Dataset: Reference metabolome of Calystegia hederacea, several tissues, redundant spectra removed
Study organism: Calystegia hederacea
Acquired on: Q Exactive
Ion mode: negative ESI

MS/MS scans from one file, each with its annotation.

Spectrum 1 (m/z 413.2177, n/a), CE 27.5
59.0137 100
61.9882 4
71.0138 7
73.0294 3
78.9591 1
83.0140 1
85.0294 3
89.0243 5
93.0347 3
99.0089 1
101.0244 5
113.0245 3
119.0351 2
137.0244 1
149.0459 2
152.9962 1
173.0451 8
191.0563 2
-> Ion C21H33O8-, likely [M-H]- of C21H34O8; structure open. (p = 0.96).
Candidates for C21H34O8 [M-H]-, with the chance of each: CC(=O)OC1C(OC(C)CCC2C(C)=CC(=O)CC2(C)C)OC(CO)C(O)C1O (in silico) 0.10; none of these 0.90
Peaks: 59.0137 = C2H3O2-; 71.0138 = C3H3O2-; 89.0243 = C3H5O3-; 101.0244 = C4H5O3-; 173.0451 = C7H9O5-

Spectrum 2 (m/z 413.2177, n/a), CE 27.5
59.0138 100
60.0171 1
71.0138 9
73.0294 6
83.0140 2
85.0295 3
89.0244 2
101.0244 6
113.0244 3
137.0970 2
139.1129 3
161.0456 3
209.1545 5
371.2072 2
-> Ion C21H33O8-, likely [M-H]- of C21H34O8; structure open. (p = 0.98).
Candidates for C21H34O8 [M-H]-, with the chance of each: CC(=O)OC1C(OC(C)CCC2C(C)=CC(=O)CC2(C)C)OC(CO)C(O)C1O (in silico) 0.10; none of these 0.90
Peaks: 59.0138 = C2H3O2-; 71.0138 = C3H3O2-; 73.0294 = C3H5O2-; 101.0244 = C4H5O3-; 209.1545 = C13H21O2-

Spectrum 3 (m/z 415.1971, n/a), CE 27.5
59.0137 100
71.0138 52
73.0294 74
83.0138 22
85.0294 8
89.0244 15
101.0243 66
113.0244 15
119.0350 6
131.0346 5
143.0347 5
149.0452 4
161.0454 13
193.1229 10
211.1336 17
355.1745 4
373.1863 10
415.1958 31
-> Ion C20H31O9-, likely [M-H]- of C20H32O9; structure open. (p = 0.98).
Peaks: 59.0137 = C2H3O2-; 71.0138 = C3H3O2-; 73.0294 = C3H5O2-; 83.0138 = C4H3O2-; 85.0294 = C4H5O2-; 89.0244 = C3H5O3-; 101.0243 = C4H5O3-; 113.0244 = C5H5O3-; 119.0350 = C4H7O4-; 131.0346 = C5H7O4-; 143.0347 = C6H7O4-; 161.0454 = C6H9O5-; 211.1336 = C12H19O3-; 415.1958 = C20H31O9- (precursor)

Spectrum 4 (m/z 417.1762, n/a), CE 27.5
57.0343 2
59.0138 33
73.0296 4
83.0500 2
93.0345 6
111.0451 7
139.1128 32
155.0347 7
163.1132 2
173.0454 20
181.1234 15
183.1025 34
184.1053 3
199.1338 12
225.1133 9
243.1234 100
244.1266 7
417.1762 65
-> The ion is C19H29O10-. (p = 0.93).
Peaks: 59.0138 = C2H3O2-; 73.0296 = C3H5O2-; 93.0345 = C6H5O-; 111.0451 = C6H7O2-; 139.1128 = C9H15O-; 155.0347 = C7H7O4-; 173.0454 = C7H9O5-; 181.1234 = C11H17O2-; 183.1025 = C10H15O3-; 199.1338 = C11H19O3-; 225.1133 = C12H17O4-; 243.1234 = C12H19O5-; 417.1762 = C19H29O10- (precursor)

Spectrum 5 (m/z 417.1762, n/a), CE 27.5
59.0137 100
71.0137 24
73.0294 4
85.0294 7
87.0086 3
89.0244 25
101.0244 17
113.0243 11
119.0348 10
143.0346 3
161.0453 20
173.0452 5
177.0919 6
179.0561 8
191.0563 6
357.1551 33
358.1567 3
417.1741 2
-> The ion is C19H29O10-. (p = 1.00).
Peaks: 59.0137 = C2H3O2-; 71.0137 = C3H3O2-; 85.0294 = C4H5O2-; 89.0244 = C3H5O3-; 101.0244 = C4H5O3-; 113.0243 = C5H5O3-; 119.0348 = C4H7O4-; 161.0453 = C6H9O5-; 173.0452 = C7H9O5-; 177.0919 = C11H13O2-; 179.0561 = C6H11O6-; 191.0563 = C7H11O6-; 417.1741 = C19H29O10- (precursor)

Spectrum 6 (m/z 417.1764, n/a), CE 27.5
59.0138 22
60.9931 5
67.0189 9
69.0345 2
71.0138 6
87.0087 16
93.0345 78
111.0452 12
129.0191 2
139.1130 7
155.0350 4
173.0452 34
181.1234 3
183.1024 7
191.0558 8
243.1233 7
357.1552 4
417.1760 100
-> Ion C19H29O10-, likely [M-H]- of C19H30O10; structure open. (p = 0.91).
Peaks: 59.0138 = C2H3O2-; 60.9931 = CHO3-; 67.0189 = C4H3O-; 71.0138 = C3H3O2-; 87.0087 = C3H3O3-; 93.0345 = C6H5O-; 111.0452 = C6H7O2-; 139.1130 = C9H15O-; 155.0350 = C7H7O4-; 173.0452 = C7H9O5-; 183.1024 = C10H15O3-; 191.0558 = C7H11O6-; 357.1552 = C17H25O8-; 417.1760 = C19H29O10- (precursor)

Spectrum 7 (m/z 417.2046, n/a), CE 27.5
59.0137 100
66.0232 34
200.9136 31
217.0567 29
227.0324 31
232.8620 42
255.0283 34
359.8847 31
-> Not annotated.

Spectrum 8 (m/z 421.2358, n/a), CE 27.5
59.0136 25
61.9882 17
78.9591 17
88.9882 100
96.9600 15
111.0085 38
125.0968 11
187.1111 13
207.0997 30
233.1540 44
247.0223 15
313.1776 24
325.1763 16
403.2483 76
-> Not annotated.

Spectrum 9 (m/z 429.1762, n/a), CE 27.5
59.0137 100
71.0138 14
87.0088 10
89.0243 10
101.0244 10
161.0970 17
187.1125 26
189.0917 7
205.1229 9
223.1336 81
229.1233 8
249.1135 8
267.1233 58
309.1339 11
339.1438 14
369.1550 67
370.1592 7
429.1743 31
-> The ion is C20H29O10-. (p = 1.00).
Peaks: 59.0137 = C2H3O2-; 71.0138 = C3H3O2-; 87.0088 = C3H3O3-; 89.0243 = C3H5O3-; 101.0244 = C4H5O3-; 161.0970 = C11H13O-; 187.1125 = C13H15O-; 189.0917 = C12H13O2-; 223.1336 = C13H19O3-; 229.1233 = C15H17O2-; 249.1135 = C14H17O4-; 429.1743 = C20H29O10- (precursor)

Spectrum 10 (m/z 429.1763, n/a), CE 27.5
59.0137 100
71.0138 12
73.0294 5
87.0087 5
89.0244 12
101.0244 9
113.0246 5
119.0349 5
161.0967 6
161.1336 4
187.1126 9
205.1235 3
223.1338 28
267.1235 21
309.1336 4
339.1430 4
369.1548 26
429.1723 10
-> The ion is C20H29O10-. (p = 1.00).
Peaks: 59.0137 = C2H3O2-; 71.0138 = C3H3O2-; 73.0294 = C3H5O2-; 87.0087 = C3H3O3-; 89.0244 = C3H5O3-; 101.0244 = C4H5O3-; 113.0246 = C5H5O3-; 119.0349 = C4H7O4-; 161.0967 = C11H13O-; 187.1126 = C13H15O-; 223.1338 = C13H19O3-

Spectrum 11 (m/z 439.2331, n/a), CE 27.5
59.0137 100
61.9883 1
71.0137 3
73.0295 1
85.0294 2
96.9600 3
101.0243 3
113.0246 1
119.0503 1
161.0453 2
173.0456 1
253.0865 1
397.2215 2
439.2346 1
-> Ion C23H35O8-, likely [M-H]- of C23H36O8; structure open. Likely class: Prenol lipids. (p = 0.97).
Peaks: 59.0137 = C2H3O2-; 439.2346 = C23H35O8- (precursor)

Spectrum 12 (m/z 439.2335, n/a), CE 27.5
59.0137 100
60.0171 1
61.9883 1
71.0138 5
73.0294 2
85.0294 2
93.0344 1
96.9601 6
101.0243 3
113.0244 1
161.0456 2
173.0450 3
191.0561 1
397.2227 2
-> Ion C23H35O8-, likely [M-H]- of C23H36O8; structure open. (p = 0.97).
Peaks: 59.0137 = C2H3O2-; 71.0138 = C3H3O2-
